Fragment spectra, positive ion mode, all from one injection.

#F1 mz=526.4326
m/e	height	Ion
57.070	57	C4H9+
85.101	26
87.044	23
89.060	1000
133.086	700
177.113	161
327.202	301	C14H31O8+
Which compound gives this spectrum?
Ion C27H60NO8+, likely [M+NH4]+ of C27H56O8; structure open. Likely class: Organooxygen compounds. Retention 7.2 min.
Ranked candidates for C27H56O8 [M+NH4]+: 0.19 CCCCCCCCCCCCCOCCOCCOCCOCCOCCOCCOCCO; 0.10 CCCCCCCCCCCC(C)OCCOCCOCCOCCOCCOCCOCCO (in silico); 0.71 not listed

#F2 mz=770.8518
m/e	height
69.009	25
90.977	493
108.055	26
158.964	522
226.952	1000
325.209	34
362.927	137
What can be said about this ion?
Unknown. Retention 7.5 min.

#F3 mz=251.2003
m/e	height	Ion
55.055	35	C4H7+
57.070	42	C4H9+
59.050	48
67.055	430	C5H7+
79.054	44	C6H7+
80.948	41
81.070	1000	C6H9+
82.073	27
89.042	28
93.070	107	C7H9+
95.086	881	C7H11+
97.066	30
99.080	29
101.059	27
107.086	133	C8H11+
109.101	705	C8H13+
119.086	128	C9H11+
121.101	226	C9H13+
123.081	37
123.117	146	C9H15+
125.095	27
131.086	39	C10H11+
133.101	39	C10H13+
134.032	199
135.117	251	C10H15+
137.096	68
145.101	49
149.132	59	C11H17+
159.117	48
163.111	29	C11H15O+ loss of C5H12O
177.164	45
191.181	44
201.164	385	C15H21+ loss of CH6O2
219.174	168	C15H23O+ loss of CH4O
251.200	256	precursor
Best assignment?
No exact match. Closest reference: FA 18:2;O methyl ester ([M+H-H2O]+ 293.2475), shifted by -42.0470 (-C3H6). That gives C16H27O2+. The formula is firmer than the structure. Retention 7.4 min.

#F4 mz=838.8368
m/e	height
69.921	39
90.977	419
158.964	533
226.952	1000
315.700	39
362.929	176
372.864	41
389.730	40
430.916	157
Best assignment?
Unassigned. Retention 7.5 min.

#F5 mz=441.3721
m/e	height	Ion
81.070	298	C6H9+
90.977	260
93.070	174	C7H9+
95.085	1000	C7H11+
105.070	176	C8H9+
107.085	459	C8H11+
109.101	585	C8H13+
111.080	355	C7H11O+
119.086	342	C9H11+
121.101	454	C9H13+
123.117	266	C9H15+
133.101	368	C10H13+
135.117	471	C10H15+
145.101	134	C11H13+
147.117	253	C11H15+
149.132	411	C11H17+
159.117	212	C12H15+
161.133	385	C12H17+
163.148	593	C12H19+
173.132	200	C13H17+
175.148	319	C13H19+
177.164	288	C13H21+
187.148	158	C14H19+
189.164	293	C14H21+
191.180	175	C14H23+
195.174	139	C13H23O+
201.164	235	C15H21+
203.179	531	C15H23+
215.180	284	C16H23+
217.195	221	C16H25+
219.174	160	C15H23O+
221.190	173	C15H25O+
229.195	381	C17H25+
233.191	165	C16H25O+
247.206	256	C17H27O+
423.362	319	C30H47O+ loss of H2O
Which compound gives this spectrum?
Composition C30H49O2+; not identified further. Likely class: Prenol lipids. Retention 7.1 min.

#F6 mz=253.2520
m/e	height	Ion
55.055	109	C4H7+
57.070	879	C4H9+
58.074	25
67.055	298	C5H7+
69.070	161	C5H9+
71.049	34
71.086	1000	C5H11+
73.065	98	C4H9O+
81.070	690	C6H9+
83.086	166	C6H11+
85.065	34
85.101	20
95.086	373	C7H11+
97.101	200	C7H13+
109.101	339	C8H13+
111.117	100	C8H15+
123.117	422	C9H15+
124.120	21
125.133	23
137.133	64	C10H17+
141.127	861	C9H17O+
142.131	34
151.148	30
165.164	24
169.158	55	C11H21O+ loss of C6H12
235.242	109	C17H31+ loss of H2O
253.252	359	precursor
Annotation?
Composition C17H33O+; not identified further. Likely class: Fatty Acyls. Retention 7.1 min.

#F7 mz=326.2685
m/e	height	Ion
55.055	52	C4H7+
57.034	75	C3H5O+
62.060	1000	C2H8NO+
67.055	126	C5H7+
69.070	111	C5H9+
79.054	111	C6H7+
80.948	50
81.070	233	C6H9+
83.086	90	C6H11+
91.054	52	C7H7+
93.070	170	C7H9+
95.086	268	C7H11+
97.065	22
97.101	68	C7H13+
98.984	21
105.070	41	C8H9+
107.086	152	C8H11+
109.101	116	C8H13+
117.070	38
119.086	81	C9H11+
121.101	266	C9H13+
123.117	51	C9H15+
131.086	63	C10H11+
133.101	65	C10H13+
135.117	181	C10H15+
147.117	68	C11H15+
149.133	125	C11H17+
159.117	50	C12H15+
161.132	40	C12H17+
163.112	24
163.148	25
187.148	73
259.206	22
277.216	44	C18H29O2+ loss of CH7NO
308.295	21
309.276	77
Annotation?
Composition C19H36NO3+; not identified further. Retention 7.4 min.

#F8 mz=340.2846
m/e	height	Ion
55.055	41	C4H7+
57.070	52	C4H9+
60.045	275	C2H6NO+
67.055	32	C5H7+
69.070	92	C5H9+
81.070	65	C6H9+
83.086	139	C6H11+
86.060	15	C4H8NO+
95.086	71	C7H11+
97.101	105	C7H13+
107.086	14	C8H11+
109.101	58	C8H13+
111.117	41	C8H15+
119.086	14	C9H11+
121.101	37	C9H13+
123.117	32	C9H15+
133.101	38	C10H13+
135.117	14	C10H15+
137.096	17	C9H13O+
142.159	87	C9H20N+
147.117	33	C11H15+
149.133	16	C11H17+
154.123	40	C9H16NO+
161.132	12	C12H17+
163.148	11
165.127	13	C11H17O+
172.134	34	C9H18NO2+
175.148	16	C13H19+
184.170	14	C11H22NO+
245.227	44	C18H29+ loss of C2H9NO3
263.237	72	C18H31O+ loss of C2H7NO2
280.263	129	C18H34NO+ loss of C2H4O2
298.274	222	C18H36NO2+ loss of C2H2O
299.278	13
322.273	42	C20H36NO2+ loss of H2O
340.285	1000	precursor
Identity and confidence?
Ion C20H38NO3+, likely [M+H]+ of C20H37NO3; structure open. Likely class: Fatty Acyls. Retention 7.1 min.

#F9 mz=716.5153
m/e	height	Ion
57.070	218	C4H9+
59.050	57	C3H7O+
71.086	164	C5H11+
73.065	75	C4H9O+
83.086	36
85.101	142	C6H13+
87.044	181	C4H7O2+
89.060	437	C4H9O2+
99.117	45	C7H15+
100.933	40
103.039	1000	C4H7O3+
103.076	45	C5H11O2+
117.091	50	C6H13O2+
133.086	184	C6H13O3+
147.066	55	C6H11O4+
158.963	43
226.952	76
306.278	332	C20H36NO+
307.283	47
606.114	46
Identity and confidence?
Composition C35H74NO13+; not identified further. Likely class: Carboxylic acids and derivatives. Retention 7.3 min.

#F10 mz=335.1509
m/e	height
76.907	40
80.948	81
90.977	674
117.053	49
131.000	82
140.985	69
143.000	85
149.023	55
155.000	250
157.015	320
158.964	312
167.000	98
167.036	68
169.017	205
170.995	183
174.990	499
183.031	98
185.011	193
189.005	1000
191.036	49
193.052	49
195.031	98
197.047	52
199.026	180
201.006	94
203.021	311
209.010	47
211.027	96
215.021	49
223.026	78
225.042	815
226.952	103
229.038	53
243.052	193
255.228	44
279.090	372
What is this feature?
Unassigned. Retention 7.4 min.

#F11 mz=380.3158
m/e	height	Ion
67.055	21
72.081	1000	C4H10N+
81.070	38
90.977	95
95.085	25
107.967	118
109.101	22
118.086	844	C5H12NO2+
158.964	60
334.308	35
Annotation?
Ion C23H42NO3+, likely [M+H]+ of C23H41NO3; structure open. Retention 7.5 min.

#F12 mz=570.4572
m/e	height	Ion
57.070	21
71.086	44	C5H11+
87.044	43	C4H7O2+
89.060	1000	C4H9O2+
133.086	616	C6H13O3+
177.112	177	C8H17O4+
221.138	36
327.200	21
371.228	229	C16H35O9+
What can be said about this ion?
Ion C29H64NO9+, likely [M+NH4]+ of C29H60O9; structure open. Likely class: Organooxygen compounds. Retention 7.2 min.
Ranked candidates for C29H60O9 [M+NH4]+: 0.26 CCCCCCCCCCCC(C)OCCOCCOCCOCCOCCOCCOCCOCCO; 0.14 CCCCCCCCCCCCCOCCOCCOCCOCCOCCOCCOCCOCCO; 0.04 CCCCCCCCCCC(CC)OCCOCCOCCOCCOCCOCCOCCOCCO (in silico); 0.03 CCCCCCC(CCCCCC)OCCOCCOCCOCCOCCOCCOCCOCCO (in silico); 0.53 not listed

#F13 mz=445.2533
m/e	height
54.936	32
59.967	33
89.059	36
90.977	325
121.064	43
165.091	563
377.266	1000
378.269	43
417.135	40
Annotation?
Unknown. Retention 7.3 min.

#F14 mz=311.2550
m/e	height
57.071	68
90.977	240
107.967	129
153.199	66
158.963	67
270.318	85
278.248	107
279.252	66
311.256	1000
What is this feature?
Unknown. Retention 7.3 min.

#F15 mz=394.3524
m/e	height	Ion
57.070	314	C4H9+
58.074	37
71.086	384	C5H11+
80.948	33
85.101	77	C6H13+
89.060	1000
90.977	37
94.019	35
107.070	48	C4H11O3+
129.988	43
131.118	58
133.086	404
149.023	213
150.027	220
151.028	65
151.097	46	C6H15O4+
172.979	31
177.112	51
195.123	498	C8H19O5+
212.187	33
228.152	40
266.242	34
377.326	333	C21H45O5+ loss of NH3
394.348	383
Best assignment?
Ion C21H48NO5+, likely [M+NH4]+ of C21H44O5; structure open. Likely class: Organooxygen compounds. Retention 7.4 min.
Ranked candidates for C21H44O5 [M+NH4]+: 0.30 2-[2-[2-(2-tridecoxyethoxy)ethoxy]ethoxy]ethanol, CCCCCCCCCCCCCOCCOCCOCCOCCO; 0.05 2-[2-[2-[2-(11-methyldodecoxy)ethoxy]ethoxy]ethoxy]ethanol, CC(C)CCCCCCCCCCOCCOCCOCCOCCO; 0.65 not listed

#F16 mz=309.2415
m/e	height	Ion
57.034	575	C3H5O+
67.055	442	C5H7+
69.070	254	C5H9+
71.086	284	C5H11+
79.054	362	C6H7+
81.070	981	C6H9+
83.086	170	C6H11+
91.054	187	C7H7+
93.070	773	C7H9+
95.086	1000	C7H11+
97.101	187	C7H13+
99.080	388	C6H11O+
105.070	239	C8H9+
107.086	751	C8H11+
109.101	464	C8H13+
119.086	351	C9H11+
121.101	980	C9H13+
123.081	167	C8H11O+
131.086	226	C10H11+
133.101	356	C10H13+
135.117	860	C10H15+
145.101	259	C11H13+
147.117	353	C11H15+
149.133	401	C11H17+
151.112	232	C10H15O+
159.117	319	C12H15+
161.133	266	C12H17+
163.148	185	C12H19+
173.132	164
179.143	820	C12H19O+
187.148	455
205.159	213	C14H21O+
241.195	183	C18H25+ loss of CH8O3
259.206	265	C18H27O+ loss of CH6O2
277.216	833	C18H29O2+ loss of CH4O
291.232	282	C19H31O2+ loss of H2O
Identity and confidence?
Composition C19H33O3+; not identified further. Likely class: Fatty Acyls. Retention 7.4 min.

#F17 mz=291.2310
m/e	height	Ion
55.055	98	C4H7+
67.055	109	C5H7+
69.070	75	C5H9+
79.054	449	C6H7+
81.070	352	C6H9+
83.086	93	C6H11+
91.054	78	C7H7+
93.070	984	C7H9+
95.085	387	C7H11+
105.070	64	C8H9+
107.086	605	C8H11+
109.101	145	C8H13+
119.085	145	C9H11+
121.101	849	C9H13+
123.117	82	C9H15+
131.086	115	C10H11+
133.101	116	C10H13+
135.117	812	C10H15+
147.117	103	C11H15+
149.133	562	C11H17+
161.133	90	C12H17+
163.148	135	C12H19+
178.215	58
185.132	68
241.194	64	C18H25+ loss of CH6O2
250.236	66
259.206	98	C18H27O+ loss of CH4O
272.237	61
291.231	1000	precursor
Annotation?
Composition C19H31O2+; not identified further. Likely class: Fatty Acyls. May be an in-source fragment of F16. Retention 7.3 min.

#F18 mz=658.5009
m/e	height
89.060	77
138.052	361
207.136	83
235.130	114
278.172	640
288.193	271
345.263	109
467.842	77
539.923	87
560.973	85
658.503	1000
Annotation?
Unassigned. Retention 7.4 min.

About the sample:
Species: Homo sapiens
Mass spectrometer: Q Exactive
Treatment: stored in buffer
Method: C18 RP UHPLC positive, Q Exactive
Material: stool
Data set: Neurogerm Core buffer-stored samples.
Tags: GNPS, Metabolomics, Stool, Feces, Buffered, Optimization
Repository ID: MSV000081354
